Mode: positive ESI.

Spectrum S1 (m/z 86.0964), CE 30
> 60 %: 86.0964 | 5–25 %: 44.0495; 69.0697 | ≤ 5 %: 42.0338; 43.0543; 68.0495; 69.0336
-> Main product ions: 69.0697 C5H9+, 44.0495 C2H6N+, 43.0543 C3H7+. Composition C5H12N+; not identified further. Estimated probability 1.00. It comes off at 4.8 min.

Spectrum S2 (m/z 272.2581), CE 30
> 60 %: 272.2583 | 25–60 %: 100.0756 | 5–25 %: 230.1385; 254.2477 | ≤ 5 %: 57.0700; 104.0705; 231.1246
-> Peaks explained: 254.2477 C16H32NO+, 104.0705 C4H10NO2+, 100.0756 C5H10NO+, 57.0700 C4H9+. Ion C16H34NO2+, likely [M+H]+ of C16H33NO2; structure open. Estimated probability 0.93. It comes off at 4.8 min.
Possible structures for C16H33NO2 [M+H]+ (probability): 4-dodecyl-4-oxidomorpholin-4-ium, CCCCCCCCCCCC[N+]1([O-])CCOCC1 (23%) | none of these (77%)

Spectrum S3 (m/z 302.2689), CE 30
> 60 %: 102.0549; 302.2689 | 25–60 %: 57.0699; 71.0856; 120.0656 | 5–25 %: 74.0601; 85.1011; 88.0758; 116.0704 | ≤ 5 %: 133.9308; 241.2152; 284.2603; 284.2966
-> Ion C17H36NO3+, likely [M+H]+ of C17H35NO3; structure open. Estimated probability 0.95. It comes off at 4.8 min.

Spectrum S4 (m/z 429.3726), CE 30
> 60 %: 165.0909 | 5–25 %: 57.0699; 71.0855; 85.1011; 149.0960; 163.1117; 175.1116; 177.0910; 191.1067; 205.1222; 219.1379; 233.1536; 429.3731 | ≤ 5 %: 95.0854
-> Composition C29H49O2+; not identified further. Likely class: Prenol lipids. Estimated probability 0.99. It comes off at 4.8 min.

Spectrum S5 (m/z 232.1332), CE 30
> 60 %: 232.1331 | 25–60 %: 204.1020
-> Composition C14H18NO2+; not identified further. Estimated probability 0.99. It comes off at 4.8 min.

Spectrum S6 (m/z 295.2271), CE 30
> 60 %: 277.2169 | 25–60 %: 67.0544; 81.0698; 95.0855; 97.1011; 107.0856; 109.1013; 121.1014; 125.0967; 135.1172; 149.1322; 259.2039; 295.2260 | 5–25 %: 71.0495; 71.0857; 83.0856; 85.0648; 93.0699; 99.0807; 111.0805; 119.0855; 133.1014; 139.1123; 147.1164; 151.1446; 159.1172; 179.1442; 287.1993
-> Fragments: 277.2169 C18H29O2+, 95.0855 C7H11+, 81.0698 C6H9+. Composition C18H31O3+; not identified further. Estimated probability 1.00. It comes off at 4.8 min.

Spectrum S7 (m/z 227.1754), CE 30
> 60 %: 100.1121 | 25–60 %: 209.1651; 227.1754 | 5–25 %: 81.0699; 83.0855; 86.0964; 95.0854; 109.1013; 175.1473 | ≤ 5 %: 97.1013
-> Fragments: 209.1651 C12H21N2O+, 100.1121 C6H14N+, 95.0854 C7H11+, 83.0855 C6H11+. Composition C12H23N2O2+; not identified further. Estimated probability 0.99. It comes off at 4.8 min.

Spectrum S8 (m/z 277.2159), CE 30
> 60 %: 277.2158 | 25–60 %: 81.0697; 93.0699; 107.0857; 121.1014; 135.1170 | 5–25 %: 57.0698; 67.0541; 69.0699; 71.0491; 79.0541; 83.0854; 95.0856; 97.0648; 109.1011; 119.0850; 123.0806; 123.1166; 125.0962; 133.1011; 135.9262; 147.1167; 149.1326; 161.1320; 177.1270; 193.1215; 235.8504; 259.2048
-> Composition C18H29O2+; not identified further. Likely class: Fatty Acyls. Estimated probability 1.00. It comes off at 4.8 min.

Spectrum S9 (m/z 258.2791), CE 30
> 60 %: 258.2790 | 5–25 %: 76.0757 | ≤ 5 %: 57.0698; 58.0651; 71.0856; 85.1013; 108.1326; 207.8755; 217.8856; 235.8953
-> Fragments: 76.0757 C3H10NO+, 71.0856 C5H11+, 58.0651 C3H8N+, 57.0698 C4H9+. Composition C16H36NO+; not identified further. Estimated probability 0.92. It comes off at 4.8 min.

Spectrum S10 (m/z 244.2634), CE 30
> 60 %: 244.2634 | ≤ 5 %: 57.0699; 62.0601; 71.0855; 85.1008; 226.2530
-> Ion C15H34NO+, likely [M+H]+ of C15H33NO; structure open. Estimated probability 0.96. It comes off at 4.8 min.
Possible structures for C15H33NO [M+H]+ (probability): 2-(tridecan-2-ylamino)ethanol, CCCCCCCCCCCC(C)NCCO (15%) | none of these (85%)

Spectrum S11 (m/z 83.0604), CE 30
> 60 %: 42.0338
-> Composition C4H7N2+; not identified further. Possibly formed in the source. Estimated probability 0.99. It comes off at 4.8 min.

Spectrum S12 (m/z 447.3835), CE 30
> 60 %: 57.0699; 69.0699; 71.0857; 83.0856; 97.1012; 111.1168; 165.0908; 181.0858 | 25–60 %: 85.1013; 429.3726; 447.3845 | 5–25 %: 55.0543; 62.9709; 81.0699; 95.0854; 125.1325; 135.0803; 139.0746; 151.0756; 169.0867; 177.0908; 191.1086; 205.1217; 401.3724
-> Composition C29H51O3+; not identified further. Estimated probability 1.00. It comes off at 4.8 min.

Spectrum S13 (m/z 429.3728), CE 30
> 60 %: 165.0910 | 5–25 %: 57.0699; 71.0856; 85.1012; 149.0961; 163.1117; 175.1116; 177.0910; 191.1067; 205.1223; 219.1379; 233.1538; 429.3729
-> Main product ions: 205.1223 C13H17O2+, 191.1067 C12H15O2+, 165.0910 C10H13O2+, 163.1117 C11H15O+, 71.0856 C5H11+, 57.0699 C4H9+. Composition C29H49O2+; not identified further. Likely class: Prenol lipids. Estimated probability 0.99. It comes off at 4.9 min.

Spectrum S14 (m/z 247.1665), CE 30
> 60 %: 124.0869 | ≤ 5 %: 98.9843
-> Composition C12H19N6+; not identified further. Estimated probability 0.98. It comes off at 4.9 min.

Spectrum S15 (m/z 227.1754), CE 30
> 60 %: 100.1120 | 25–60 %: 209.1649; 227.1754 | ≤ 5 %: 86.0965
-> Composition C12H23N2O2+; not identified further. Estimated probability 1.00. It comes off at 4.9 min.

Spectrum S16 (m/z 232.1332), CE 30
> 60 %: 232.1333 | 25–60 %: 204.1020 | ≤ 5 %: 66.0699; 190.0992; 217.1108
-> Composition C14H18NO2+; not identified further. Estimated probability 0.99. It comes off at 4.9 min.

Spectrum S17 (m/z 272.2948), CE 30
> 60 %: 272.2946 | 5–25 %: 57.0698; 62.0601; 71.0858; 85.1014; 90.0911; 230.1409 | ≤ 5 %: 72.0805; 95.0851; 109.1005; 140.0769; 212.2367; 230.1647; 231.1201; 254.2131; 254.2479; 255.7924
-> Ion C17H38NO+, likely [M+H]+ of C17H37NO; structure open. Estimated probability 0.96. It comes off at 4.9 min.
Possible structures for C17H37NO [M+H]+ (probability): CCCCCCCCCCCCCC(C)NCCO (in silico) (17%) | none of these (83%)

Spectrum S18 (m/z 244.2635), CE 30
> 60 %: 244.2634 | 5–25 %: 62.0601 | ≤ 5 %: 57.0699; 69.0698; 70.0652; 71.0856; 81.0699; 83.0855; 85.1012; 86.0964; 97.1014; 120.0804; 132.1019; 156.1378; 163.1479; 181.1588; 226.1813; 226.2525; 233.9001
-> Fragments: 71.0856 C5H11+, 62.0601 C2H8NO+, 57.0699 C4H9+. Ion C15H34NO+, likely [M+H]+ of C15H33NO; structure open. Estimated probability 0.94. It comes off at 4.9 min.
Possible structures for C15H33NO [M+H]+ (probability): 2-(tridecan-2-ylamino)ethanol, CCCCCCCCCCCC(C)NCCO (15%) | none of these (85%)

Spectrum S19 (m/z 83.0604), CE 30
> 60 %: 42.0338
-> Composition C4H7N2+; not identified further. Possibly formed in the source. Estimated probability 0.99. It comes off at 4.9 min.

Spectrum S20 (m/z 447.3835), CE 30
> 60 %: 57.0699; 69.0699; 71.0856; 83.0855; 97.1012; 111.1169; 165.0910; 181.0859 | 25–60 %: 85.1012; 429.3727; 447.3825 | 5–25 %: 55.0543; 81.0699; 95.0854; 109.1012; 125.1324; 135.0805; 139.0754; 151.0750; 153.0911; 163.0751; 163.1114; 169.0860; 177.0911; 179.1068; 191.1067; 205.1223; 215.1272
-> Ion C29H51O3+, likely [M+H]+ of C29H50O3; structure open. Likely class: Prenol lipids. Estimated probability 0.72. It comes off at 4.9 min.
Possible structures for C29H50O3 [M+H]+ (probability): Tocopherylquinone, CC1=C(C)C(=O)C(CCC(C)(O)CCCC(C)CCCC(C)CCCC(C)C)=C(C)C1=O (30%) | Cc1c(O)c(C)c2c(c1CO)OC(C)(CCCC(C)CCCC(C)CCCC(C)C)CC2 (16%) | CC1=C(C)C2(O)OC(C)(CCCC(C)CCCC(C)CCCC(C)C)CCC2=C(C)C1=O (10%) | CC1=C(C)C2=C(CCC(C)(CCCC(C)CCCC(C)CCCC(C)C)O2)C(C)(O)C1=O (7%) | Cc1c(C)c2c(c(C)c1OO)CCC(C)(CCCC(C)CCCC(C)CCCC(C)C)O2 (6%) | none of these (31%)

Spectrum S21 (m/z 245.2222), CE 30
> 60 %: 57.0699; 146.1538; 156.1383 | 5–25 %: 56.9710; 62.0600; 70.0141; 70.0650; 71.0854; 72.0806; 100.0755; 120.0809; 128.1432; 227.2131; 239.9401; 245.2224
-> Tentative composition C13H29N2O2+. Estimated probability 0.73. It comes off at 4.9 min.
Possible structures for C13H28N2O2 [M+H]+ (probability): 2-amino-N-hexyl-N-(2-hydroxyethyl)-3-methylbutanamide, CCCCCCN(CCO)C(=O)C(N)C(C)C (15%) | none of these (85%)

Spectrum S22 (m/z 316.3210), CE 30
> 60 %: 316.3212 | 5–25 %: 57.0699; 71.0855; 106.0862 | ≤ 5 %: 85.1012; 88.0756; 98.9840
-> Composition C19H42NO2+; not identified further. Estimated probability 1.00. It comes off at 4.9 min.

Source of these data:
Source: Lacticaseibacillus casei
Acquired on: Thermo Orbitrap Exploris 120
Sample: time: 2 hours; material: bacterial cells; method: positive ion mode, reversed phase; medium: MRS; genotype: wild type; treatment: hydrogen peroxide oxidative stress; dose: 1.5 mM
Title: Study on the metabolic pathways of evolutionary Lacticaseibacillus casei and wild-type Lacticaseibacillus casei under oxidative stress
